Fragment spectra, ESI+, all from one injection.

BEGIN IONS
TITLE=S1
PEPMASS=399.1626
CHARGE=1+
62.982 54
64.978 164
80.948 841
82.945 196
90.977 568
107.967 431
123.042 133 C5H8NaO2+
127.037 52 C4H8NaO3+
128.953 60
135.003 83
147.003 45
149.019 48
164.921 140
176.922 85
178.958 45
184.889 124
194.936 49
195.063 202 C8H12NaO4+
204.956 44
209.078 855 C9H14NaO4+
210.081 105
213.073 705 C8H14NaO5+
214.077 46
246.945 44
295.115 999 C13H20NaO6+
296.118 140
299.110 393 C12H20NaO7+
399.161 722 precursor
END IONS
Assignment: Ion C17H28NaO9+, likely [M+Na]+ of C17H28O9; structure open. Class: Carboxylic acids and derivatives. (p = 0.99). tR 0.2 min.

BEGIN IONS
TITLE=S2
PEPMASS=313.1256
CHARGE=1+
62.982 67
64.978 73
80.948 272
82.945 120
84.960 102
90.977 501
96.922 48
107.967 389
123.042 122 C5H8NaO2+
127.037 102 C4H8NaO3+
135.003 49
146.912 60
149.018 58
157.065 60 C11H9O+
158.964 72
164.920 182
176.922 86
178.901 68
181.083 142 C8H14NaO3+
183.063 39 C7H12NaO4+
209.078 959 C9H14NaO4+
210.081 111
213.073 531 C8H14NaO5+
214.077 57
253.160 49
311.218 149
313.126 999 precursor
END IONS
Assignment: Ion C13H22NaO7+, likely [M+Na]+ of C13H22O7; structure open. (p = 0.94). tR 0.4 min.
Structure candidates for C13H22O7 [M+Na]+, most likely first: COC(=O)CC(C)OC(=O)CC(C)OC(=O)CC(C)O, p=0.12; something else, p=0.88

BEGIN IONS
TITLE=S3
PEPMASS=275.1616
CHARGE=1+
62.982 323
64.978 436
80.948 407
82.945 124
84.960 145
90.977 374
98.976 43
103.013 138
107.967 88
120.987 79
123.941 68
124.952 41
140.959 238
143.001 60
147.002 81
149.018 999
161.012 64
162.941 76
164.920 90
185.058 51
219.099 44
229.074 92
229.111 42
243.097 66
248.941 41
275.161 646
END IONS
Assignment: Unassigned. tR 0.5 min.

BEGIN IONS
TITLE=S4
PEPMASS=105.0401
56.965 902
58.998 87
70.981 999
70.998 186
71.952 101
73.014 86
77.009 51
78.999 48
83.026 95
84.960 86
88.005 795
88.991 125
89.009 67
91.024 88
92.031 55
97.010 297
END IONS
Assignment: Not annotated. tR 0.5 min.

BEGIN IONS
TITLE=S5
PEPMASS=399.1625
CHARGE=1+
64.978 327
80.948 932
82.945 266
90.977 822
107.967 207
123.042 124 C5H8NaO2+
127.036 67 C4H8NaO3+
128.954 40
135.003 87
149.018 60
164.921 72
178.958 41
194.935 207
195.063 246 C8H12NaO4+
197.077 43
204.957 85
209.078 806 C9H14NaO4+
210.081 82
213.073 704 C8H14NaO5+
214.077 60
235.004 41
262.921 61
295.115 999 C13H20NaO6+
296.117 150
299.110 356 C12H20NaO7+
300.113 69
399.162 662 precursor
END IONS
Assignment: Ion C17H28NaO9+, likely [M+Na]+ of C17H28O9; structure open. Class: Carboxylic acids and derivatives. (p = 0.99). tR 0.6 min.

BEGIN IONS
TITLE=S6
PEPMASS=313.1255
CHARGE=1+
64.978 82
80.948 236
82.945 87
84.960 159
90.977 307
96.922 80
107.967 185
123.042 94 C5H8NaO2+
127.036 81 C4H8NaO3+
157.064 58 C11H9O+
158.964 42
164.920 76
176.961 72
181.083 142 C8H14NaO3+
183.063 41 C7H12NaO4+
209.078 999 C9H14NaO4+
210.082 100
213.073 499 C8H14NaO5+
214.076 41
226.944 46
232.928 64
251.950 81
253.158 46
266.932 53
311.218 160
313.125 995 precursor
END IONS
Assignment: Ion C13H22NaO7+, likely [M+Na]+ of C13H22O7; structure open. (p = 0.93). tR 0.6 min.
Structure candidates for C13H22O7 [M+Na]+, most likely first: COC(=O)CC(C)OC(=O)CC(C)OC(=O)CC(C)O, p=0.12; something else, p=0.88

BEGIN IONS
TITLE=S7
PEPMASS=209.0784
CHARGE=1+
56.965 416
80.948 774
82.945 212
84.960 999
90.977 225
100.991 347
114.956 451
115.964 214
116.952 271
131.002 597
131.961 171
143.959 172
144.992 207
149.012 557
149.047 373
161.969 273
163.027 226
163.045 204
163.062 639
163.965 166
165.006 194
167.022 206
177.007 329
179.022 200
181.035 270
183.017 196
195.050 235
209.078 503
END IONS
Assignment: Not annotated. tR 0.6 min.

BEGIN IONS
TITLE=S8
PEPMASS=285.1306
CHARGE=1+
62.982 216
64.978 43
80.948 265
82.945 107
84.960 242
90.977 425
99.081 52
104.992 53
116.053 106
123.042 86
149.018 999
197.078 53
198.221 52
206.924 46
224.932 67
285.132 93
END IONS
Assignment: No confident match or formula. tR 0.6 min.

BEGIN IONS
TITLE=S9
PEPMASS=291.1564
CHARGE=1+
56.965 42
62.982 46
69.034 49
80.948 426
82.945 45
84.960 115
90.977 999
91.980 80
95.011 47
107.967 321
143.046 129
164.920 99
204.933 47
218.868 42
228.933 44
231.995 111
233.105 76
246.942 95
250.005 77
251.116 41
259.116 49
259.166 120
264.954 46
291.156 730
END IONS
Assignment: No confident match or formula. tR 0.6 min.

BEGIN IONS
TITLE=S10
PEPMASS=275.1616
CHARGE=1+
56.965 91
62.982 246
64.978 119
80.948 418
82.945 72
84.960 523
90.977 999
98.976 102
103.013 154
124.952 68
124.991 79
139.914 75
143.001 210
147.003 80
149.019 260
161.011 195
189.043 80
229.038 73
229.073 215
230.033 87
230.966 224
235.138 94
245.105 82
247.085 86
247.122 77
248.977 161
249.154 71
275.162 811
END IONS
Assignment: No confident match or formula. tR 0.7 min.

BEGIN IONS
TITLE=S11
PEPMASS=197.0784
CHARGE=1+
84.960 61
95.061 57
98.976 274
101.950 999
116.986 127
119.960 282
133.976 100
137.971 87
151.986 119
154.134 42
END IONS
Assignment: Unassigned. tR 0.7 min.

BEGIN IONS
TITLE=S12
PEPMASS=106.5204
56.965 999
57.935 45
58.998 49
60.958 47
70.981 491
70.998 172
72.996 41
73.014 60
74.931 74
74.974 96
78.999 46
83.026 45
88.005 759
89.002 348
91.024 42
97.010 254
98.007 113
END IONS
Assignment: Unassigned. tR 0.8 min.

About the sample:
Sample origin: Nelumbo nucifera
Instrument: Q Exactive
Study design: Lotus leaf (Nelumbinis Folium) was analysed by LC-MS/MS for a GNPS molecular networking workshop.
Method: Q Exactive
Material: leaf
Dataset: Workshop molecular network
